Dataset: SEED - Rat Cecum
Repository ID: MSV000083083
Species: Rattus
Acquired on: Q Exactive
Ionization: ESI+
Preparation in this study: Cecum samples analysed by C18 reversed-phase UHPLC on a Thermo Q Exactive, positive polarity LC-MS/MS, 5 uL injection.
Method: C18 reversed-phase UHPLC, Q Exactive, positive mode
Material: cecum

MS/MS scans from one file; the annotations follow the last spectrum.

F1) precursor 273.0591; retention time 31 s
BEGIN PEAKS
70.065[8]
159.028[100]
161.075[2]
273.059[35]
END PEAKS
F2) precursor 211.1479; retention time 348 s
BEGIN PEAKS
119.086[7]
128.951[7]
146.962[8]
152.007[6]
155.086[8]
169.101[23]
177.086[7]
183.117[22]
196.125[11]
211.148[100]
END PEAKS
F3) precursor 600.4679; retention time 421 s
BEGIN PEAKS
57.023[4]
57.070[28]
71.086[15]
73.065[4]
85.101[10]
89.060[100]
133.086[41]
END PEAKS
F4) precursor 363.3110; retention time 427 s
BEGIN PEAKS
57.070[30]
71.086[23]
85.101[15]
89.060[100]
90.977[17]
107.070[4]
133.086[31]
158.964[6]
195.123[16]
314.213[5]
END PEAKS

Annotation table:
F1 (273.0591): The ion is C10H10N4NaO4+. This ion alone may not settle the call.
Assigned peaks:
- 273.059 precursor
- 159.028 C5H4N4NaO+ loss of C5H6O3
- 70.065 C4H8N+
F2 (211.1479): The ion is C16H19+.
Assigned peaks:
- 211.148 precursor
- 196.125 C15H16+•
- 183.117 C14H15+ loss of C2H4
- 169.101 C13H13+ loss of C3H6
- 155.086 C12H11+ loss of C4H8
- 119.086 C9H11+ loss of C7H8
F3 (600.4679): [M+NH4]+, C30H62O10, CCCCCCCCCCCCOCCOCCOCCOCCOCCOCCOCCOCCOCCO, Polidocanol [level 2] Chain isomers are possible.
Assigned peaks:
- 133.086 C6H13O3+
- 89.060 C4H9O2+
- 85.101 C6H13+
- 73.065 C4H9O+
- 71.086 C5H11+
- 57.070 C4H9+
F4 (363.3110): Level 3: C20H42O5 | [M+H]+ | 3,6,9,12-Tetraoxatetracosan-1-ol or isomer | CCCCCCCCCCCCOCCOCCOCCOCCO Branching and double-bond position are not determined by this spectrum.
Assigned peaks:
- 195.123 C8H19O5+ loss of C12H24
- 107.070 C4H11O3+
- 85.101 C6H13+
- 71.086 C5H11+
- 57.070 C4H9+
